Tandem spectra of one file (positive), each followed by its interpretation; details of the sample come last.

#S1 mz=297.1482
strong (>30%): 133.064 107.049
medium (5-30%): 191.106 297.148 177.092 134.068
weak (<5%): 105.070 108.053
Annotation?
Composition C19H21O3+; not identified further. Elutes at 184 s.
Assigned peaks: m/z 105.070 C8H9+; m/z 107.049 C7H7O+; m/z 133.064 C9H9O+; m/z 177.092 C11H13O2+; m/z 191.106 C12H15O2+; m/z 297.148 C19H21O3+ (precursor)

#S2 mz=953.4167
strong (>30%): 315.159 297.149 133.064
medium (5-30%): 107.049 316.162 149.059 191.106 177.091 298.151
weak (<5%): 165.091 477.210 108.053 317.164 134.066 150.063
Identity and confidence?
Composition C50H65O18+; not identified further. Class: Diarylheptanoids. Elutes at 185 s.
Possible structures for C25H32O9 [2M+H]+ (probability): O=C(CCc1ccc(O)cc1)CC(CCc1ccc(O)cc1)OC1OC(CO)C(O)C(O)C1O 0.30; something else 0.70
Assigned peaks: m/z 107.049 C7H7O+; m/z 133.064 C9H9O+; m/z 149.059 C9H9O2+; m/z 165.091 C10H13O2+; m/z 177.091 C11H13O2+; m/z 191.106 C12H15O2+; m/z 297.149 C19H21O3+; m/z 315.159 C19H23O4+; m/z 477.210 C25H33O9+

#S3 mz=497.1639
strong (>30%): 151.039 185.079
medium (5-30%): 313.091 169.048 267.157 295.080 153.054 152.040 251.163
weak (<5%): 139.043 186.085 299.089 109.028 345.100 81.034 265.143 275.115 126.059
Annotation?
Ion C23H29O12+, likely [M+H]+ of C23H28O12; structure open. Class: Tannins. Elutes at 190 s.
Possible structures for C23H28O12 [M+H]+ (probability): COc1cc(C(=O)OCC2OC(Oc3cc(OC)c(OC)c(OC)c3)C(O)C(O)C2O)ccc1O 0.52; something else 0.48
Assigned peaks: m/z 151.039 C8H7O3+; m/z 153.054 C8H9O3+; m/z 169.048 C8H9O4+; m/z 251.163 C15H23O3+; m/z 295.080 C14H15O7+; m/z 313.091 C14H17O8+

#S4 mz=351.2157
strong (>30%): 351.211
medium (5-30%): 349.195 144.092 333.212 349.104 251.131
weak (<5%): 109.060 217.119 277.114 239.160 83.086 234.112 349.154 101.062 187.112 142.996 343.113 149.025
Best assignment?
Unassigned. Elutes at 197 s.

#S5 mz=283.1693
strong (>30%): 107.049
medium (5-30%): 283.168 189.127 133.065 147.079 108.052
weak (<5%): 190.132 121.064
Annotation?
Composition C19H23O2+; not identified further. Elutes at 206 s.
Assigned peaks: m/z 107.049 C7H7O+; m/z 133.065 C9H9O+; m/z 147.079 C10H11O+; m/z 189.127 C13H17O+ (C6H6O lost); m/z 283.168 C19H23O2+ (precursor)

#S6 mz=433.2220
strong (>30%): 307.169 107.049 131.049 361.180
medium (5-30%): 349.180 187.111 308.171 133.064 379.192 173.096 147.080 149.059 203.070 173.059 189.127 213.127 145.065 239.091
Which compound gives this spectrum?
Ion C24H33O7+, likely [M+H]+ of C24H32O7; structure open. Elutes at 206 s.
Assigned peaks: m/z 107.049 C7H7O+; m/z 131.049 C9H7O+; m/z 133.064 C9H9O+; m/z 145.065 C10H9O+; m/z 147.080 C10H11O+; m/z 149.059 C9H9O2+; m/z 173.059 C11H9O2+; m/z 173.096 C12H13O+; m/z 187.111 C13H15O+; m/z 189.127 C13H17O+; m/z 203.070 C12H11O3+; m/z 213.127 C15H17O+; m/z 239.091 C12H15O5+; m/z 307.169 C21H23O2+; m/z 349.180 C23H25O3+ (CH8O4 lost); m/z 361.180 C24H25O3+ (H8O4 lost)

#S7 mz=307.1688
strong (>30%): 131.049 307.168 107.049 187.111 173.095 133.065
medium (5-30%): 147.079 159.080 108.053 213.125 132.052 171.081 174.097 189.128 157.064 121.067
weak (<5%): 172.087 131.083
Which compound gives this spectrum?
Composition C21H23O2+; not identified further. Possibly formed in the source. Elutes at 207 s.
Assigned peaks: m/z 107.049 C7H7O+; m/z 131.049 C9H7O+; m/z 133.065 C9H9O+; m/z 147.079 C10H11O+; m/z 157.064 C11H9O+; m/z 159.080 C11H11O+; m/z 173.095 C12H13O+; m/z 187.111 C13H15O+; m/z 307.168 C21H23O2+ (precursor)

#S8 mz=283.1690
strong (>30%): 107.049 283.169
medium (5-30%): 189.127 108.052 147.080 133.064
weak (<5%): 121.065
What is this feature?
Composition C19H23O2+; not identified further. Elutes at 208 s.
Assigned peaks: m/z 107.049 C7H7O+; m/z 133.064 C9H9O+; m/z 147.080 C10H11O+; m/z 189.127 C13H17O+ (C6H6O lost); m/z 283.169 C19H23O2+ (precursor)

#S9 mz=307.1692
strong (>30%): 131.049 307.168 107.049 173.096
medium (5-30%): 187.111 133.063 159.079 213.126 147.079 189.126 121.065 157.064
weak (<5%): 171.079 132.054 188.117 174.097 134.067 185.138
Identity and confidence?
Composition C21H23O2+; not identified further. Elutes at 208 s.
Assigned peaks: m/z 107.049 C7H7O+; m/z 121.065 C8H9O+; m/z 131.049 C9H7O+; m/z 157.064 C11H9O+; m/z 159.079 C11H11O+; m/z 173.096 C12H13O+; m/z 187.111 C13H15O+; m/z 213.126 C15H17O+ (C6H6O lost); m/z 307.168 C21H23O2+ (precursor)

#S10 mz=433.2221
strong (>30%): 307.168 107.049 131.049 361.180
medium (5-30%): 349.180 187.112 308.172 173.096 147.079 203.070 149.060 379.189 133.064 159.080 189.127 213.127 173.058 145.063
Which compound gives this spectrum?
Ion C24H33O7+, likely [M+H]+ of C24H32O7; structure open. Elutes at 208 s.
Assigned peaks: m/z 107.049 C7H7O+; m/z 131.049 C9H7O+; m/z 133.064 C9H9O+; m/z 147.079 C10H11O+; m/z 149.060 C9H9O2+; m/z 159.080 C11H11O+; m/z 173.096 C12H13O+; m/z 187.112 C13H15O+; m/z 189.127 C13H17O+; m/z 203.070 C12H11O3+; m/z 213.127 C15H17O+; m/z 307.168 C21H23O2+; m/z 349.180 C23H25O3+ (CH8O4 lost); m/z 361.180 C24H25O3+ (H8O4 lost); m/z 379.189 C24H27O4+ (3 H2O lost)

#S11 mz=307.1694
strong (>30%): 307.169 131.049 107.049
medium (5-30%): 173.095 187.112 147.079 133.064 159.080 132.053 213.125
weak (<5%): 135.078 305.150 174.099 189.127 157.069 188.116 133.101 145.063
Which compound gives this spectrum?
Composition C21H23O2+; not identified further. Possibly formed in the source. Elutes at 209 s.
Assigned peaks: m/z 107.049 C7H7O+; m/z 131.049 C9H7O+; m/z 133.064 C9H9O+; m/z 147.079 C10H11O+; m/z 159.080 C11H11O+; m/z 187.112 C13H15O+; m/z 189.127 C13H17O+; m/z 307.169 C21H23O2+ (precursor)

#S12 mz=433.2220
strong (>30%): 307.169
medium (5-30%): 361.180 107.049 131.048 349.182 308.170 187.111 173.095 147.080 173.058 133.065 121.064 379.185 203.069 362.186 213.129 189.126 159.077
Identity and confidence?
Ion C24H33O7+, likely [M+H]+ of C24H32O7; structure open. Elutes at 209 s.
Assigned peaks: m/z 107.049 C7H7O+; m/z 121.064 C8H9O+; m/z 131.048 C9H7O+; m/z 133.065 C9H9O+; m/z 147.080 C10H11O+; m/z 173.095 C12H13O+; m/z 187.111 C13H15O+; m/z 307.169 C21H23O2+; m/z 361.180 C24H25O3+ (H8O4 lost)

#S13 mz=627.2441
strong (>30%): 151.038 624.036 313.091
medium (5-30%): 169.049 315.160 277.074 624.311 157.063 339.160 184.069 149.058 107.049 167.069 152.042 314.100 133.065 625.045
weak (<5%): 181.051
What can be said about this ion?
Ion C33H39O12+, likely [M+H]+ of C33H38O12; structure open. Elutes at 216 s.
Possible structures for C33H38O12 [M+H]+ (probability): COc1cc(C(=O)OCC2OC(OC(CCc3ccc(O)cc3)CC(=O)CCc3ccc(O)cc3)C(O)C(O)C2O)ccc1O (in silico) 0.15; something else 0.85
Assigned peaks: m/z 107.049 C7H7O+; m/z 133.065 C9H9O+; m/z 151.038 C8H7O3+; m/z 169.049 C8H9O4+; m/z 313.091 C14H17O8+; m/z 315.160 C19H23O4+

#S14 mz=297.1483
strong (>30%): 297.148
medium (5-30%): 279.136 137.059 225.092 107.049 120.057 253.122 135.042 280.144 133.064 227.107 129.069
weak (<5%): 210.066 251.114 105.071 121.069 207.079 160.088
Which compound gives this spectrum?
Composition C19H21O3+; not identified further. Elutes at 227 s.
Possible structures for C19H20O3 [M+H]+ (probability): Cryptotanshinone, CC1COC2=C1C(=O)C(=O)c1c2ccc2c1CCCC2(C)C 0.35; something else 0.65
Assigned peaks: m/z 107.049 C7H7O+; m/z 120.057 C8H8O+•; m/z 129.069 C10H9+; m/z 133.064 C9H9O+; m/z 137.059 C8H9O2+; m/z 160.088 C11H12O+•; m/z 210.066 C14H10O2+•; m/z 227.107 C15H15O2+ (C4H6O lost); m/z 253.122 C17H17O2+ (C2H4O lost); m/z 279.136 C19H19O2+ (H2O lost); m/z 280.144 C19H20O2+•; m/z 297.148 C19H21O3+ (precursor)

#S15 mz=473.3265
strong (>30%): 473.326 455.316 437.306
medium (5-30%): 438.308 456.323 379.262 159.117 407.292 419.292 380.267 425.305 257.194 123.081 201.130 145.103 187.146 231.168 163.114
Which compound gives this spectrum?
Composition C29H45O5+; not identified further. Elutes at 247 s.
Assigned peaks: m/z 123.081 C8H11O+; m/z 159.117 C12H15+; m/z 379.262 C26H35O2+ (C3H10O3 lost); m/z 407.292 C28H39O2+ (CH6O3 lost); m/z 419.292 C29H39O2+ (3 H2O lost); m/z 425.305 C28H41O3+ (CH4O2 lost); m/z 437.306 C29H41O3+ (2 H2O lost); m/z 455.316 C29H43O4+ (H2O lost); m/z 456.323 C29H44O4+•; m/z 473.326 C29H45O5+ (precursor)

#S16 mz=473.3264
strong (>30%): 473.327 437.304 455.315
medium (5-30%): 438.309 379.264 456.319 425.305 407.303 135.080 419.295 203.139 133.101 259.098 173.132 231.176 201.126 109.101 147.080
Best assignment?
Composition C29H45O5+; not identified further. Elutes at 248 s.
Assigned peaks: m/z 109.101 C8H13+; m/z 133.101 C10H13+; m/z 135.080 C9H11O+; m/z 147.080 C10H11O+; m/z 173.132 C13H17+; m/z 201.126 C14H17O+; m/z 379.264 C26H35O2+ (C3H10O3 lost); m/z 419.295 C29H39O2+ (3 H2O lost); m/z 425.305 C28H41O3+ (CH4O2 lost); m/z 437.304 C29H41O3+ (2 H2O lost); m/z 455.315 C29H43O4+ (H2O lost); m/z 473.327 C29H45O5+ (precursor)

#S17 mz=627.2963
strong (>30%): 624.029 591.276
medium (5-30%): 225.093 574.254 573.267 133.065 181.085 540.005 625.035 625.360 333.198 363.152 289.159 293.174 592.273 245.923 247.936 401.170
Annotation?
Not annotated. Elutes at 249 s.

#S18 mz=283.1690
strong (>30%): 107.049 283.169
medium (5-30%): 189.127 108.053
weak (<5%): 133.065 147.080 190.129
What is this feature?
Composition C19H23O2+; not identified further. Elutes at 251 s.
Possible structures for C19H24O3 [M+H-H2O]+ (probability): Centrolobol, Oc1ccc(CCCCC(O)CCc2ccc(O)cc2)cc1 0.10; something else 0.90
Assigned peaks: m/z 107.049 C7H7O+; m/z 133.065 C9H9O+; m/z 147.080 C10H11O+; m/z 189.127 C13H17O+ (C6H6O lost); m/z 283.169 C19H23O2+ (precursor)

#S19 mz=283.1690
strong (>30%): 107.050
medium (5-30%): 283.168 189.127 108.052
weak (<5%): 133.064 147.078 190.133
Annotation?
Composition C19H23O2+; not identified further. Elutes at 252 s.
Possible structures for C19H24O3 [M+H-H2O]+ (probability): Centrolobol, Oc1ccc(CCCCC(O)CCc2ccc(O)cc2)cc1 0.10; something else 0.90
Assigned peaks: m/z 107.050 C7H7O+; m/z 133.064 C9H9O+; m/z 189.127 C13H17O+ (C6H6O lost); m/z 283.168 C19H23O2+ (precursor)

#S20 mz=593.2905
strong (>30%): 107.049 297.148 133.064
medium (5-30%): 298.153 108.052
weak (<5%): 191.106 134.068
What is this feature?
Composition C38H41O6+; not identified further. Elutes at 253 s.
Assigned peaks: m/z 107.049 C7H7O+; m/z 133.064 C9H9O+; m/z 297.148 C19H21O3+

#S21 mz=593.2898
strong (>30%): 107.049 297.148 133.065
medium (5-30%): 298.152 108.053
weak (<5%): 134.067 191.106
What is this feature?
Composition C38H41O6+; not identified further. Elutes at 255 s.
Assigned peaks: m/z 107.049 C7H7O+; m/z 133.065 C9H9O+; m/z 191.106 C12H15O2+; m/z 297.148 C19H21O3+

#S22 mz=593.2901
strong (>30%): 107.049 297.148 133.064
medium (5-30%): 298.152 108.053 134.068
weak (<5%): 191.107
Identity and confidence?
Composition C38H41O6+; not identified further. Elutes at 255 s.
Assigned peaks: m/z 107.049 C7H7O+; m/z 133.064 C9H9O+; m/z 297.148 C19H21O3+

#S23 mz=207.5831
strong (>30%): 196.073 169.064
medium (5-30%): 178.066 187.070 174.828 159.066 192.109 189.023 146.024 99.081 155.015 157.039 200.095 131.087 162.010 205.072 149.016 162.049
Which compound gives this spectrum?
Unknown. Elutes at 262 s.

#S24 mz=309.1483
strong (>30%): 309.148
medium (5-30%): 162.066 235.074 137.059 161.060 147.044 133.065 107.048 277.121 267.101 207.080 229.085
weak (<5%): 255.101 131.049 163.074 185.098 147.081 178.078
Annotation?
Composition C20H21O3+; not identified further. Elutes at 276 s.
Assigned peaks: m/z 107.048 C7H7O+; m/z 131.049 C9H7O+; m/z 133.065 C9H9O+; m/z 137.059 C8H9O2+; m/z 147.044 C9H7O2+; m/z 147.081 C10H11O+; m/z 161.060 C10H9O2+; m/z 162.066 C10H10O2+•; m/z 163.074 C10H11O2+; m/z 178.078 C14H10+•; m/z 207.080 C15H11O+; m/z 229.085 C14H13O3+ (C6H8 lost); m/z 235.074 C16H11O2+ (C4H10O lost); m/z 255.101 C16H15O3+ (C4H6 lost); m/z 267.101 C17H15O3+ (C3H6 lost); m/z 277.121 C19H17O2+ (CH4O lost); m/z 309.148 C20H21O3+ (precursor)

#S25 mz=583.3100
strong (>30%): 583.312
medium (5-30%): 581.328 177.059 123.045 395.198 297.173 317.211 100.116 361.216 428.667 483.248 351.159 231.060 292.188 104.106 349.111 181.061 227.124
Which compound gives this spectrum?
Not annotated. Elutes at 289 s.

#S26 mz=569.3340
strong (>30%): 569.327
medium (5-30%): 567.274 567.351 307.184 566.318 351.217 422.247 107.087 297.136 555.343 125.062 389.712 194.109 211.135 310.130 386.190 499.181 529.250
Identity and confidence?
Unknown. Elutes at 294 s.

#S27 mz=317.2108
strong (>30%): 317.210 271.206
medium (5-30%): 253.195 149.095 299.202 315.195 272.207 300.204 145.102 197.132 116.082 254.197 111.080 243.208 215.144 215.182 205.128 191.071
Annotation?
Composition C20H29O3+; not identified further. Elutes at 333 s.
Assigned peaks: m/z 111.080 C7H11O+; m/z 149.095 C10H13O+; m/z 191.071 C11H11O3+; m/z 197.132 C15H17+; m/z 215.144 C15H19O+; m/z 253.195 C19H25+ (CH2O2 + H2O lost); m/z 271.206 C19H27O+ (CH2O2 lost); m/z 317.210 C20H29O3+ (precursor)

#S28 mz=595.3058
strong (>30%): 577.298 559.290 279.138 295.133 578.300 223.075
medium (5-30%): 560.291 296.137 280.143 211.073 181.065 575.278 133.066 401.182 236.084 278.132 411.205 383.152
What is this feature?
Unknown. Elutes at 353 s.

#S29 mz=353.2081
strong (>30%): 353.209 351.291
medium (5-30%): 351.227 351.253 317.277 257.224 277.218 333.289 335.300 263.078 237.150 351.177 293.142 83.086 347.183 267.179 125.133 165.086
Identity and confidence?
Unknown. Elutes at 359 s.
